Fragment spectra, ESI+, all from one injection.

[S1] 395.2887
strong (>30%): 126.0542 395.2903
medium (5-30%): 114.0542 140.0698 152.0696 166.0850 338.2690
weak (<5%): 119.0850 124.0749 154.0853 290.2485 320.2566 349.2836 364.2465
Ion formula C22H39N2O4+; adduct and structure open. Confidence 1.00. Retention time: 12.0 min.
Annotated peaks: 114.0542: C5H8NO2+; 119.0850: C9H11+; 124.0749: C7H10NO+; 126.0542: C6H8NO2+; 140.0698: C7H10NO2+; 152.0696: C8H10NO2+; 154.0853: C8H12NO2+; 166.0850: C9H12NO2+; 290.2485: C19H32NO+; 320.2566: C20H34NO2+; 338.2690: C20H36NO3+; 349.2836: C21H37N2O2+; 364.2465: C21H34NO4+; 395.2903: C22H39N2O4+ (precursor)

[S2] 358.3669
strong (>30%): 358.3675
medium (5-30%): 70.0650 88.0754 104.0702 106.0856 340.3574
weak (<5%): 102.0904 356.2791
Ion formula C22H48NO2+; adduct and structure open. Confidence 1.00. Retention time: 12.5 min.
Annotated peaks: 340.3574: C22H46NO+; 358.3675: C22H48NO2+ (precursor)

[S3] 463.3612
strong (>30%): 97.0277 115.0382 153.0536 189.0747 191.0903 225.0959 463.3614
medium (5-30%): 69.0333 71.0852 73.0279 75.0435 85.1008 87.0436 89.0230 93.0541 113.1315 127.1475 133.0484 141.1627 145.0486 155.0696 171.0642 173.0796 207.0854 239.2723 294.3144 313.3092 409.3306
Ion C25H51O7+, likely [M+H]+ of C25H50O7; structure open. Confidence 0.99. Retention time: 12.6 min.
Annotated peaks: 69.0333: C4H5O+; 71.0852: C5H11+; 73.0279: C3H5O2+; 75.0435: C3H7O2+; 85.1008: C6H13+; 87.0436: C4H7O2+; 89.0230: C3H5O3+; 93.0541: C3H9O3+; 97.0277: C5H5O2+; 113.1315: C8H17+; 115.0382: C5H7O3+; 127.1475: C9H19+; 133.0484: C5H9O4+; 141.1627: C10H21+; 145.0486: C6H9O4+; 153.0536: C8H9O3+; 155.0696: C8H11O3+; 171.0642: C8H11O4+; 173.0796: C8H13O4+; 189.0747: C8H13O5+; 191.0903: C8H15O5+; 207.0854: C8H15O6+; 225.0959: C8H17O7+; 239.2723: C17H35+; 313.3092: C20H41O2+; 409.3306: C25H45O4+; 463.3614: C25H51O7+ (precursor)
Structure candidates for C25H50O7 [M+H]+, most likely first: sacrotride A, CCCCCCC(C)CCCCCCCCCOCC(O)COC1C(O)C(O)C(O)C1O (0.26); CC(C)CCCCCCCCCCCCCCOCC(O)COC1C(O)C(O)C(O)C1O (0.13); not listed (0.61)

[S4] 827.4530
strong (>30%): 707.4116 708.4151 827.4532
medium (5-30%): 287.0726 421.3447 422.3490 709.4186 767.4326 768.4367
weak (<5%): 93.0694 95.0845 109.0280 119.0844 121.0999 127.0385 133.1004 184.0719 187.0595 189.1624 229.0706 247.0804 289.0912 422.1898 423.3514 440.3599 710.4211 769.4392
Ion C44H68NaO13+, likely [M+Na]+ of C44H68O13; structure open. Likely class: Prenol lipids. Confidence 0.98. Retention time: 12.6 min.
Annotated peaks: 287.0726: C10H16NaO8+; 767.4326: C42H64NaO11+; 827.4532: C44H68NaO13+ (precursor)

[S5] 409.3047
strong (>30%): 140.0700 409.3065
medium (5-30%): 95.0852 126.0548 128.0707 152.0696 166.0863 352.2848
Ion formula C23H41N2O4+; adduct and structure open. Confidence 1.00. Retention time: 12.7 min.
Annotated peaks: 95.0852: C7H11+; 126.0548: C6H8NO2+; 128.0707: C6H10NO2+; 140.0700: C7H10NO2+; 152.0696: C8H10NO2+; 166.0863: C9H12NO2+; 352.2848: C21H38NO3+; 409.3065: C23H41N2O4+ (precursor)

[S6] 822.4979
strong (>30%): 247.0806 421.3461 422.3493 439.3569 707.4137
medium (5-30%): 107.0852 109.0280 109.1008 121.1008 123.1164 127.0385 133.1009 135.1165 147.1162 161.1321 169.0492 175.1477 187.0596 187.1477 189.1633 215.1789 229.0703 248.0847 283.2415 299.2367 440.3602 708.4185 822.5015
Ion C44H72NO13+, likely [M+NH4]+ of C44H68O13; structure open. Likely class: Prenol lipids. Confidence 0.98. Retention time: 12.8 min.
Annotated peaks: 107.0852: C8H11+; 109.0280: C6H5O2+; 109.1008: C8H13+; 121.1008: C9H13+; 123.1164: C9H15+; 127.0385: C6H7O3+; 133.1009: C10H13+; 135.1165: C10H15+; 147.1162: C11H15+; 161.1321: C12H17+; 169.0492: C8H9O4+; 175.1477: C13H19+; 187.0596: C8H11O5+; 187.1477: C14H19+; 189.1633: C14H21+; 215.1789: C16H23+; 229.0703: C10H13O6+; 247.0806: C10H15O7+; 283.2415: C21H31+; 299.2367: C21H31O+; 421.3461: C30H45O+; 439.3569: C30H47O2+; 707.4137: C42H59O9+; 822.5015: C44H72NO13+ (precursor)

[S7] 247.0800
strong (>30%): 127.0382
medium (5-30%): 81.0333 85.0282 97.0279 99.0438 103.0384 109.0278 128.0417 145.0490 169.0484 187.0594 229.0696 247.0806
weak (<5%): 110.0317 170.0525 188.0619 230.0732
Ion formula C10H15O7+; adduct and structure open. Confidence 1.00. Retention time: 12.9 min.
Annotated peaks: 81.0333: C5H5O+; 85.0282: C4H5O2+; 97.0279: C5H5O2+; 99.0438: C5H7O2+; 103.0384: C4H7O3+; 109.0278: C6H5O2+; 127.0382: C6H7O3+; 145.0490: C6H9O4+; 169.0484: C8H9O4+; 187.0594: C8H11O5+; 229.0696: C10H13O6+; 247.0806: C10H15O7+ (precursor)

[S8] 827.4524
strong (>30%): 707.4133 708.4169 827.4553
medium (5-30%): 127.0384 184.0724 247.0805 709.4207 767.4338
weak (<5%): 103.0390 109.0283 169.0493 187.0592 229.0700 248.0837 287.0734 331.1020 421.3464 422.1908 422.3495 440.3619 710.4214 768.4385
Ion C44H68NaO13+, likely [M+Na]+ of C44H68O13; structure open. Confidence 0.98. Retention time: 13.1 min.
Annotated peaks: 127.0384: C6H7O3+; 247.0805: C10H15O7+; 287.0734: C10H16NaO8+; 827.4553: C44H68NaO13+ (precursor)

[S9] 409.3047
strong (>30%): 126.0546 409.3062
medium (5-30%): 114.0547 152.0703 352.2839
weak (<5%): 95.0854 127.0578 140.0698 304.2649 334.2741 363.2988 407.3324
Ion formula C23H41N2O4+; adduct and structure open. Confidence 1.00. Retention time: 13.2 min.
Annotated peaks: 95.0854: C7H11+; 114.0547: C5H8NO2+; 126.0546: C6H8NO2+; 140.0698: C7H10NO2+; 152.0703: C8H10NO2+; 334.2741: C21H36NO2+; 352.2839: C21H38NO3+; 363.2988: C22H39N2O2+; 409.3062: C23H41N2O4+ (precursor)

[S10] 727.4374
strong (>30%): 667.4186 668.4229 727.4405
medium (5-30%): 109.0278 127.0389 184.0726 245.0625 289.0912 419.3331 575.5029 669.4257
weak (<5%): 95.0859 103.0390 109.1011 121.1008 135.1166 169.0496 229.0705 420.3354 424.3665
Ion C40H64NaO10+, likely [M+Na]+ of C40H64O10; structure open. Confidence 0.95. Retention time: 13.2 min.
Annotated peaks: 109.0278: C6H5O2+; 109.1011: C8H13+; 127.0389: C6H7O3+; 135.1166: C10H15+; 169.0496: C8H9O4+; 184.0726: C9H12O4+•; 245.0625: C8H14NaO7+; 289.0912: C12H17O8+; 727.4405: C40H64NaO10+ (precursor)

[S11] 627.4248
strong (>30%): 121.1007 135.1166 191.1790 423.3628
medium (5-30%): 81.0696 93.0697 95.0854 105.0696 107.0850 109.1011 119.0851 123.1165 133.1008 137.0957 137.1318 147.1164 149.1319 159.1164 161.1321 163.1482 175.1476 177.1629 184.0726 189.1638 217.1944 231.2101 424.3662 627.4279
Ion formula C38H59O7+; adduct and structure open. Another ion of the same compound would help confirm this. Confidence 0.90. Retention time: 13.2 min.
Annotated peaks: 81.0696: C6H9+; 93.0697: C7H9+; 95.0854: C7H11+; 105.0696: C8H9+; 107.0850: C8H11+; 109.1011: C8H13+; 119.0851: C9H11+; 121.1007: C9H13+; 123.1165: C9H15+; 133.1008: C10H13+; 135.1166: C10H15+; 137.0957: C9H13O+; 137.1318: C10H17+; 147.1164: C11H15+; 149.1319: C11H17+; 159.1164: C12H15+; 161.1321: C12H17+; 163.1482: C12H19+; 175.1476: C13H19+; 177.1629: C13H21+; 184.0726: C9H12O4+•; 189.1638: C14H21+; 191.1790: C14H23+; 217.1944: C16H25+; 231.2101: C17H27+; 423.3628: C30H47O+; 627.4279: C38H59O7+ (precursor)

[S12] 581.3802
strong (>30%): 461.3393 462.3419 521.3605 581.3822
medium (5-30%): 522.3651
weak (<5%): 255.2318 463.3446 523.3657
Ion C34H54NaO6+, likely [M+Na]+ of C34H54O6; structure open. Confidence 0.97. Retention time: 13.3 min.

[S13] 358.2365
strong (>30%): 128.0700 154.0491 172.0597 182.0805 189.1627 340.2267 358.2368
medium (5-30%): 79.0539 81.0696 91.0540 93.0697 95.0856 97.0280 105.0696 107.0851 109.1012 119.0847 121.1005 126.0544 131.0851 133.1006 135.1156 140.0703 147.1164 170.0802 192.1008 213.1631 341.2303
Ion C22H32NO3+, likely [M+H]+ of C22H31NO3; structure open. Confidence 0.96. Retention time: 13.9 min.
Annotated peaks: 79.0539: C6H7+; 81.0696: C6H9+; 91.0540: C7H7+; 93.0697: C7H9+; 95.0856: C7H11+; 97.0280: C5H5O2+; 105.0696: C8H9+; 107.0851: C8H11+; 109.1012: C8H13+; 119.0847: C9H11+; 121.1005: C9H13+; 126.0544: C6H8NO2+; 128.0700: C6H10NO2+; 131.0851: C10H11+; 133.1006: C10H13+; 135.1156: C10H15+; 140.0703: C7H10NO2+; 147.1164: C11H15+; 154.0491: C7H8NO3+; 170.0802: C8H12NO3+; 182.0805: C9H12NO3+; 189.1627: C14H21+; 192.1008: C11H14NO2+; 213.1631: C16H21+; 340.2267: C22H30NO2+; 358.2368: C22H32NO3+ (precursor)

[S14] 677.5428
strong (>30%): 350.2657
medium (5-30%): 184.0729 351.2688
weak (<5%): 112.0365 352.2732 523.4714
Ion formula C38H74N2NaO6+; adduct and structure open. Another ion of the same compound would help confirm this. Confidence 0.97. Retention time: 13.9 min.
Annotated peaks: 350.2657: C19H37NNaO3+

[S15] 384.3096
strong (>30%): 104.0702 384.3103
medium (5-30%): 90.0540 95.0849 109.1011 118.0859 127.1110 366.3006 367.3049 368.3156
Ion formula C22H42NO4+; adduct and structure open. Confidence 0.99. Retention time: 13.9 min.
Annotated peaks: 90.0540: C3H8NO2+; 95.0849: C7H11+; 104.0702: C4H10NO2+; 109.1011: C8H13+; 118.0859: C5H12NO2+; 127.1110: C8H15O+; 366.3006: C22H40NO3+; 384.3103: C22H42NO4+ (precursor)

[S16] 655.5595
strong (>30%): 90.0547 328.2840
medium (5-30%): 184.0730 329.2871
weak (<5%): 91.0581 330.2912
Ion formula C38H75N2O6+; adduct and structure open. Likely class: Carboxylic acids and derivatives. Confidence 0.99. Retention time: 13.9 min.
Annotated peaks: 90.0547: C3H8NO2+; 328.2840: C19H38NO3+

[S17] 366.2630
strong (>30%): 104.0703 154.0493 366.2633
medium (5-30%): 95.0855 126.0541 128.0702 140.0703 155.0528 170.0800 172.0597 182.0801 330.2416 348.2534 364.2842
Ion formula C21H36NO4+; adduct and structure open. Confidence 0.99. Retention time: 13.9 min.
Annotated peaks: 95.0855: C7H11+; 104.0703: C4H10NO2+; 126.0541: C6H8NO2+; 128.0702: C6H10NO2+; 140.0703: C7H10NO2+; 154.0493: C7H8NO3+; 170.0800: C8H12NO3+; 172.0597: C7H10NO4+; 182.0801: C9H12NO3+; 330.2416: C21H32NO2+; 348.2534: C21H34NO3+; 366.2633: C21H36NO4+ (precursor)

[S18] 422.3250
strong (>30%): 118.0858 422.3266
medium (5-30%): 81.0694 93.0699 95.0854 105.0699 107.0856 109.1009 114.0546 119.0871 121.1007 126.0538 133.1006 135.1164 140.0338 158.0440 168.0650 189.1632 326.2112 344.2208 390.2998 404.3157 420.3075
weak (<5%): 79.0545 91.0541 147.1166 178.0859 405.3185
Ion formula C25H44NO4+; adduct and structure open. Confidence 0.99. Retention time: 14.0 min.
Annotated peaks: 81.0694: C6H9+; 91.0541: C7H7+; 93.0699: C7H9+; 95.0854: C7H11+; 105.0699: C8H9+; 107.0856: C8H11+; 109.1009: C8H13+; 114.0546: C5H8NO2+; 118.0858: C5H12NO2+; 121.1007: C9H13+; 126.0538: C6H8NO2+; 133.1006: C10H13+; 135.1164: C10H15+; 140.0338: C6H6NO3+; 158.0440: C6H8NO4+; 168.0650: C8H10NO3+; 189.1632: C14H21+; 390.2998: C24H40NO3+; 404.3157: C25H42NO3+; 422.3266: C25H44NO4+ (precursor)

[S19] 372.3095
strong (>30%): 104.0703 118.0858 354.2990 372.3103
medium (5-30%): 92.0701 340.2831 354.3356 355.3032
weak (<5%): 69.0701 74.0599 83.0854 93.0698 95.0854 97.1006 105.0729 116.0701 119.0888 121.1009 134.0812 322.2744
Ion formula C21H42NO4+; adduct and structure open. Confidence 1.00. Retention time: 14.1 min.
Annotated peaks: 74.0599: C3H8NO+; 83.0854: C6H11+; 92.0701: C3H10NO2+; 97.1006: C7H13+; 104.0703: C4H10NO2+; 116.0701: C5H10NO2+; 118.0858: C5H12NO2+; 340.2831: C20H38NO3+; 354.2990: C21H40NO3+; 372.3103: C21H42NO4+ (precursor)

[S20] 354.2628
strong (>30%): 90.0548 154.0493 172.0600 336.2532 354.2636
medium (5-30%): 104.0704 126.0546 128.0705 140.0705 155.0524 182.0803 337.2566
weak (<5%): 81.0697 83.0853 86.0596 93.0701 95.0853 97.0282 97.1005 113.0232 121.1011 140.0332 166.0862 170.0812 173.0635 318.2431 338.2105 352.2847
Ion C20H36NO4+, likely [M+H]+ of C20H35NO4; structure open. Confidence 0.96. Retention time: 14.1 min.
Annotated peaks: 90.0548: C3H8NO2+; 95.0853: C7H11+; 97.0282: C5H5O2+; 104.0704: C4H10NO2+; 113.0232: C5H5O3+; 126.0546: C6H8NO2+; 128.0705: C6H10NO2+; 140.0705: C7H10NO2+; 154.0493: C7H8NO3+; 172.0600: C7H10NO4+; 182.0803: C9H12NO3+; 336.2532: C20H34NO3+; 354.2636: C20H36NO4+ (precursor)

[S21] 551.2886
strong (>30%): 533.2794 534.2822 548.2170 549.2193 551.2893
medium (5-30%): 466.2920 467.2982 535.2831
No annotation. Retention time: 14.2 min.

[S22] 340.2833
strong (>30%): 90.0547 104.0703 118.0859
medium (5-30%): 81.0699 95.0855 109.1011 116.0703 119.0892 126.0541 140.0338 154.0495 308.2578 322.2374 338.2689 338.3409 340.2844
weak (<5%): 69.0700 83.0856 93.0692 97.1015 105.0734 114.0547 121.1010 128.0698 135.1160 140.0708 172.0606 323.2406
Ion C20H38NO3+, likely [M+H]+ of C20H37NO3; structure open. Likely class: Carboxylic acids and derivatives. Confidence 0.98. Retention time: 14.3 min.
Annotated peaks: 81.0699: C6H9+; 83.0856: C6H11+; 90.0547: C3H8NO2+; 95.0855: C7H11+; 104.0703: C4H10NO2+; 109.1011: C8H13+; 116.0703: C5H10NO2+; 118.0859: C5H12NO2+; 126.0541: C6H8NO2+; 308.2578: C19H34NO2+; 340.2844: C20H38NO3+ (precursor)

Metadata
Organism or sample type: Melophlus (sponge)
Study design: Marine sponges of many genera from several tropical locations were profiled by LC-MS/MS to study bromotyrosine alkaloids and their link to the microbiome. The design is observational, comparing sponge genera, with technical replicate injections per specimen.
Material: frozen sponge tissue
Extract: dichloromethane-methanol (1:1)
Method: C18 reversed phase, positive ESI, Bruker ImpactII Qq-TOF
Setting: Guam
Title: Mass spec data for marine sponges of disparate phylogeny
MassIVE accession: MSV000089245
